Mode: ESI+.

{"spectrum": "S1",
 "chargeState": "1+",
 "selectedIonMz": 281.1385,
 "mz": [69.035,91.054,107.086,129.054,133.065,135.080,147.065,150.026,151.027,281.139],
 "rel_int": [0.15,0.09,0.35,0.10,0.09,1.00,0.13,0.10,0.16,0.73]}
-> Ion formula C15H21O5+; adduct and structure open. Eluted at 38 s.
Peak formulas, by exact mass: m/z 281.139 precursor | m/z 147.065 C6H11O4+ | m/z 135.080 C9H11O+ | m/z 133.065 C9H9O+ | m/z 129.054 C6H9O3+ | m/z 107.086 C8H11+ | m/z 91.054 C7H7+

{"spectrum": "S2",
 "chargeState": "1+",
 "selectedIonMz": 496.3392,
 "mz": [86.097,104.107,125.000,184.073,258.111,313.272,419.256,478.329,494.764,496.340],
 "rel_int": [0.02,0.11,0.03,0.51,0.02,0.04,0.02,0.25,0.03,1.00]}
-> LPC 16:0, C24H50NO7P, [M+H]+; lysophosphatidylcholine by its class-specific fragments. Eluted at 97 s.
Peak formulas, by exact mass: m/z 496.340 precursor | m/z 478.329 C24H49NO6P+ (H2O lost) | m/z 313.272 C19H37O3+ | m/z 184.073 C5H15NO4P+ | m/z 125.000 C2H6O4P+ | m/z 104.107 C5H14NO+ | m/z 86.097 C5H12N+

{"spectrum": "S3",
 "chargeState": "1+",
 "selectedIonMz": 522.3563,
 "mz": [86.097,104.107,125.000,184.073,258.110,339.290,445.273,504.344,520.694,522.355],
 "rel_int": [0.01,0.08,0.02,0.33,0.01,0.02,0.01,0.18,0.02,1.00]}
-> lysophosphatidylcholine; LPC 18:1; C26H52NO7P; [M+H]+. Eluted at 114 s.
Peak formulas, by exact mass: m/z 522.355 precursor | m/z 504.344 C26H51NO6P+ (H2O lost) | m/z 339.290 C21H39O3+ | m/z 184.073 C5H15NO4P+ | m/z 125.000 C2H6O4P+ | m/z 104.107 C5H14NO+

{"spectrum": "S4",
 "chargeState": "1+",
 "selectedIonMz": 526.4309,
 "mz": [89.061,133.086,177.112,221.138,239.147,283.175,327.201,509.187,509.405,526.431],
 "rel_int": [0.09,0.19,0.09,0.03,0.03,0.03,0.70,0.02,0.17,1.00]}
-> Ion C27H60NO8+, likely [M+NH4]+ of C27H56O8; structure open. Eluted at 117 s.
Peak formulas, by exact mass: m/z 526.431 precursor | m/z 509.405 C27H57O8+ (NH3 lost) | m/z 327.201 C14H31O8+ | m/z 283.175 C12H27O7+

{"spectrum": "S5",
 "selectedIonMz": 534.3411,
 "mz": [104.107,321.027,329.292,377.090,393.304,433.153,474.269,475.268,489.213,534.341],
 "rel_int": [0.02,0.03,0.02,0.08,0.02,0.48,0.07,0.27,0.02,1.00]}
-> Unassigned. Eluted at 123 s.

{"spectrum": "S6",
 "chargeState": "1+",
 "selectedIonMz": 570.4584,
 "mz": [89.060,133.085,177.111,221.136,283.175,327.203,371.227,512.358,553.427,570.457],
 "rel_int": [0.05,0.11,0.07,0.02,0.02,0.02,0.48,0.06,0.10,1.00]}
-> Ion C29H64NO9+, likely [M+NH4]+ of C29H60O9; structure open. Eluted at 123 s.
Peak formulas, by exact mass: m/z 570.457 precursor | m/z 553.427 C29H61O9+ (NH3 lost) | m/z 371.227 C16H35O9+ | m/z 221.136 C10H21O5+ | m/z 177.111 C8H17O4+ | m/z 133.085 C6H13O3+ | m/z 89.060 C4H9O2+
Chance of each structure for C29H60O9 [M+NH4]+: CCCCCCCCCCCC(C)OCCOCCOCCOCCOCCOCCOCCOCCO, p=0.23 | CCCCCCCCCCCCCOCCOCCOCCOCCOCCOCCOCCOCCO, p=0.06 | CCCCCCC(CCCCCC)OCCOCCOCCOCCOCCOCCOCCOCCO (in silico), p=0.03 | none of these, p=0.68

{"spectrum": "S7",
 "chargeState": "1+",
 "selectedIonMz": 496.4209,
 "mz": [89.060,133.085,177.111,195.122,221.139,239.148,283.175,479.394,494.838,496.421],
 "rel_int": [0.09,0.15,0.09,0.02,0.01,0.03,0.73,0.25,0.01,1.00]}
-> Ion C26H58NO7+, likely [M+NH4]+ of C26H54O7; structure open. Eluted at 146 s.
Peak formulas, by exact mass: m/z 496.421 precursor | m/z 479.394 C26H55O7+ (NH3 lost) | m/z 283.175 C12H27O7+ | m/z 239.148 C10H23O6+
Chance of each structure for C26H54O7 [M+NH4]+: 3,6,9,12,15,18-Hexaoxadotriacontan-1-ol, CCCCCCCCCCCCCCOCCOCCOCCOCCOCCOCCO, p=0.30 | CCCCCCCCCCCCC(C)OCCOCCOCCOCCOCCOCCO (in silico), p=0.07 | none of these, p=0.63

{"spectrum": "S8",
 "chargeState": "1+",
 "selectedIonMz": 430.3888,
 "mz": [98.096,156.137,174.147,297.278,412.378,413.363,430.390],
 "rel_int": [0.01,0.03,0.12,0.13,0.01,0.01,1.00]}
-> Ion C25H52NO4+, likely [M+H]+ of C25H51NO4; structure open. Eluted at 247 s.
Peak formulas, by exact mass: m/z 430.390 precursor | m/z 413.363 C25H49O4+ (NH3 lost) | m/z 412.378 C25H50NO3+ (H2O lost) | m/z 297.278 C19H37O2+ | m/z 156.137 C9H18NO+ | m/z 98.096 C6H12N+
Chance of each structure for C25H51NO4 [M+H]+: CCCCCCCCCCCCCCCC(=O)OC(C)CN(CC(C)O)CC(C)O (in silico), p=0.17 | none of these, p=0.83

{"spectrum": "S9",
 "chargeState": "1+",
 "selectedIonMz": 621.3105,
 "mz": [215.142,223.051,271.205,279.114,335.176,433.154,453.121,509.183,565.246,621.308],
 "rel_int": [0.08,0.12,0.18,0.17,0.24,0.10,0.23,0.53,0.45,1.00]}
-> Ion C33H51O7P2+, likely [M+H]+ of C33H50O7P2; structure open. Eluted at 286 s.
Peak formulas, by exact mass: m/z 621.308 precursor | m/z 565.246 C29H43O7P2+ (C4H8 lost) | m/z 509.183 C25H35O7P2+ | m/z 453.121 C21H27O7P2+ | m/z 433.154 C19H31O7P2+ | m/z 279.114 C15H20O3P+ | m/z 271.205 C19H27O+ | m/z 223.051 C11H12O3P+ | m/z 215.142 C15H19O+
Chance of each structure for C33H50O7P2 [M+H]+: CC(C)(C)c1ccc(OP2OCC3(CO2)COP(=O)(Oc2ccc(C(C)(C)C)cc2C(C)(C)C)OC3)c(C(C)(C)C)c1, p=0.30 | CC(C)(C)c1ccc(OP2(=O)OCC3(CO2)COP(=O)(c2ccc(C(C)(C)C)cc2C(C)(C)C)OC3)c(C(C)(C)C)c1 (in silico), p=0.04 | none of these, p=0.66

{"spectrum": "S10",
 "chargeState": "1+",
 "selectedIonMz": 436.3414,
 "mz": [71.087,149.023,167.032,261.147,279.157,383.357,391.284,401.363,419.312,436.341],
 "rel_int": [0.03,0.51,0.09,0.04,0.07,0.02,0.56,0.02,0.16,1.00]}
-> Ion C26H46NO4+, likely [M+NH4]+ of C26H42O4; structure open. Eluted at 299 s.
Peak formulas, by exact mass: m/z 436.341 precursor | m/z 419.312 C26H43O4+ (NH3 lost) | m/z 391.284 C24H39O4+ (C2H7N lost) | m/z 279.157 C16H23O4+ | m/z 167.032 C8H7O4+ | m/z 149.023 C8H5O3+

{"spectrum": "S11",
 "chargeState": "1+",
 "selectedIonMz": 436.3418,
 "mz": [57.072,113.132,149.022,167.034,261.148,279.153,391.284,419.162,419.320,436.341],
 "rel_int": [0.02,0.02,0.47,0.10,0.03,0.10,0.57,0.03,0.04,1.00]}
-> Ion C26H46NO4+, likely [M+NH4]+ of C26H42O4; structure open. Likely class: Benzene and substituted derivatives. Eluted at 322 s.
Peak formulas, by exact mass: m/z 436.341 precursor | m/z 391.284 C24H39O4+ (C2H7N lost) | m/z 167.034 C8H7O4+ | m/z 149.022 C8H5O3+ | m/z 113.132 C8H17+

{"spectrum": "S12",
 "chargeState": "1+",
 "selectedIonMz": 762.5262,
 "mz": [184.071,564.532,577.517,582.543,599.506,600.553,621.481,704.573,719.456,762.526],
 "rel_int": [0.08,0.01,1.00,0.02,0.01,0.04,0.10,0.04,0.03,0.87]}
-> phosphatidylserine; PS 34:1; C40H76NO10P; [M+H]+. Eluted at 365 s.
Peak formulas, by exact mass: m/z 762.526 precursor | m/z 621.481 C34H70O7P+ | m/z 600.553 C36H74NO5+ | m/z 577.517 C37H69O4+

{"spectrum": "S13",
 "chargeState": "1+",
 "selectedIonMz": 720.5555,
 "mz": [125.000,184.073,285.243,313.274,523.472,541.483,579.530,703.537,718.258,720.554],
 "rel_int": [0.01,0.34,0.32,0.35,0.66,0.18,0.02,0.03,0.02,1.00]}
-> Level 3: PC 31:0 | C39H78NO8P | [M+H]+. Only the total of carbons and double bonds is known. Eluted at 390 s.
Peak formulas, by exact mass: m/z 720.554 precursor | m/z 523.472 C33H63O4+ | m/z 313.274 C19H37O3+ | m/z 285.243 C17H33O3+ | m/z 184.073 C5H15NO4P+

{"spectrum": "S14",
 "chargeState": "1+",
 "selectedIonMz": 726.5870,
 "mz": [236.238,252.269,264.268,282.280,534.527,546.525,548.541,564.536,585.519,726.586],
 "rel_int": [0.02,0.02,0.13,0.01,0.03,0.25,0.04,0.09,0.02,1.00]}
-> HexCer 18:1;O2/18:1, C42H79NO8, [M+H]+; hexosylceramide by its class-specific fragments. Eluted at 400 s.
Peak formulas, by exact mass: m/z 726.586 precursor | m/z 585.519 C39H69O3+ | m/z 564.536 C36H70NO3+ | m/z 548.541 C36H70NO2+ | m/z 546.525 C36H68NO2+ | m/z 264.268 C18H34N+ | m/z 252.269 C17H34N+

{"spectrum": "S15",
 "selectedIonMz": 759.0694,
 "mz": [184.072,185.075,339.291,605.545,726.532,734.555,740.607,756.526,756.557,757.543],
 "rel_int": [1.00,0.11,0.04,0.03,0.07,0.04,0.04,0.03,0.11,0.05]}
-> No annotation. Eluted at 408 s.

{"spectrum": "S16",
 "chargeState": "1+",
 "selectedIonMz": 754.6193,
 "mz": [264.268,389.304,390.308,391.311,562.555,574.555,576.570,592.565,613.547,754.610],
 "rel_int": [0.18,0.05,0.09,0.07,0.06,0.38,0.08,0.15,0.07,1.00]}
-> Fragments are those of a hexosylceramide. Mass fits HexCer 18:1;O2/20:1, C44H83NO8, as [M+H]+. Eluted at 430 s.
Peak formulas, by exact mass: m/z 754.610 precursor | m/z 592.565 C38H74NO3+ | m/z 576.570 C38H74NO2+ | m/z 574.555 C38H72NO2+ | m/z 562.555 C37H72NO2+ | m/z 389.304 C25H41O3+ | m/z 264.268 C18H34N+

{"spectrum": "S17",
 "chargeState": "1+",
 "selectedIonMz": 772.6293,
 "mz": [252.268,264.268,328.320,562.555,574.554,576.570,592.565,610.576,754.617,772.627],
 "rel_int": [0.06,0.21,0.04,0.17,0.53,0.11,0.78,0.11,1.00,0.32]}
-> Lipid HexCer 38:1;O3 (C44H85NO9, [M+H]+); chains and positions are not fixed. Eluted at 433 s.
Peak formulas, by exact mass: m/z 772.627 precursor | m/z 754.617 C44H84NO8+ (H2O lost) | m/z 610.576 C38H76NO4+ | m/z 592.565 C38H74NO3+ | m/z 576.570 C38H74NO2+ | m/z 574.554 C38H72NO2+ | m/z 562.555 C37H72NO2+ | m/z 328.320 C20H42NO2+ | m/z 264.268 C18H34N+ | m/z 252.268 C17H34N+

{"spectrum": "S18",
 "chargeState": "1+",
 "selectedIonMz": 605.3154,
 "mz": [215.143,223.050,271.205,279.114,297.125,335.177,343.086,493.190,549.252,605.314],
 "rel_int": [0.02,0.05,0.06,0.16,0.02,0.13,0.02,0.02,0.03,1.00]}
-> Formula C33H50O6P2, ion [M+H]+. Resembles Bis (2,4-di-tert-butylphenyl) pentaerythritol diphosphite (CC(C)(C)c1ccc(OP2OCC3(CO2)COP(Oc2ccc(C(C)(C)C)cc2C(C)(C)C)OC3)c(C(C)(C)C)c1) but not peak for peak; possibly an isomer. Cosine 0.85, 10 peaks. Eluted at 443 s.
Peak formulas, by exact mass: m/z 605.314 precursor | m/z 335.177 C19H28O3P+ | m/z 271.205 C19H27O+ | m/z 215.143 C15H19O+

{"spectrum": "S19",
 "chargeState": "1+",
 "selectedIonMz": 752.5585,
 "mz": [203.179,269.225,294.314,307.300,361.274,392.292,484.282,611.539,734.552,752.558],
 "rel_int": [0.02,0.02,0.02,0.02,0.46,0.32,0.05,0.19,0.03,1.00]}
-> Lipid PE O-38:5 (C43H78NO7P, [M+H]+); chains and positions are not fixed. Eluted at 445 s.
Peak formulas, by exact mass: m/z 752.558 precursor | m/z 611.539 C41H71O3+ | m/z 484.282 C25H43NO6P+ | m/z 361.274 C23H37O3+ | m/z 307.300 C21H39O+ | m/z 294.314 C20H40N+

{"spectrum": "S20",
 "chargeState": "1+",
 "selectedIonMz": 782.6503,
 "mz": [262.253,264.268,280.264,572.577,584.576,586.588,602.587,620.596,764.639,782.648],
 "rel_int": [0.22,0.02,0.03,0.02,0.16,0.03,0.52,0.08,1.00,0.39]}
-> Ion formula C46H88NO8+; adduct and structure open. Eluted at 451 s.
Peak formulas, by exact mass: m/z 782.648 precursor | m/z 764.639 C46H86NO7+ (H2O lost) | m/z 620.596 C40H78NO3+ | m/z 602.587 C40H76NO2+ | m/z 584.576 C40H74NO+ | m/z 262.253 C18H32N+

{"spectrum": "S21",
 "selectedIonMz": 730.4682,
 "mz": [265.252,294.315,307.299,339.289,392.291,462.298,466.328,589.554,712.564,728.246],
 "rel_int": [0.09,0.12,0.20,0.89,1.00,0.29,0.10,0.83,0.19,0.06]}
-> Not annotated. Eluted at 467 s.

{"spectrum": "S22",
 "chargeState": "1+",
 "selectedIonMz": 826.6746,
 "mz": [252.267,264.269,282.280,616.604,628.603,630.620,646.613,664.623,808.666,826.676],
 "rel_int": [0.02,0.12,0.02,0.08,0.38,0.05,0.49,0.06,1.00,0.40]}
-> Ion C48H92NO9+, likely [M+H]+ of C48H91NO9; structure open. Eluted at 468 s.
Peak formulas, by exact mass: m/z 826.676 precursor | m/z 808.666 C48H90NO8+ (H2O lost) | m/z 664.623 C42H82NO4+ | m/z 646.613 C42H80NO3+ | m/z 628.603 C42H78NO2+ | m/z 616.604 C41H78NO2+ | m/z 264.269 C18H34N+

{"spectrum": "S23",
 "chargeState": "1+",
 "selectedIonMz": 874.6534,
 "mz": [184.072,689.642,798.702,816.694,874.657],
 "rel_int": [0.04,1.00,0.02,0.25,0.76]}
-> Ion formula C48H93NO10P+; adduct and structure open. Eluted at 504 s.
Peak formulas, by exact mass: m/z 874.657 precursor | m/z 689.642 C45H85O4+

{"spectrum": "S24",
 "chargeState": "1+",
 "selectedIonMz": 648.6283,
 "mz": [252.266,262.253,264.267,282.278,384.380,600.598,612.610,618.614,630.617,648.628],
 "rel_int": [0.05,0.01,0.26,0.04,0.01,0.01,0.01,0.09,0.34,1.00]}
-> ceramide; Cer 18:1;O2/24:1; C42H81NO3; [M+H]+. Eluted at 601 s.
Peak formulas, by exact mass: m/z 648.628 precursor | m/z 630.617 C42H80NO2+ (H2O lost) | m/z 618.614 C41H80NO2+ (CH2O lost) | m/z 384.380 C24H50NO2+ | m/z 282.278 C18H36NO+ | m/z 264.267 C18H34N+

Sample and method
Organism or sample type: Mus musculus
Sample metadata: strain: C57BL/6; time: 24 weeks of age; treatment: high-fat diet, diet reversed to control; material: sciatic nerve
Study: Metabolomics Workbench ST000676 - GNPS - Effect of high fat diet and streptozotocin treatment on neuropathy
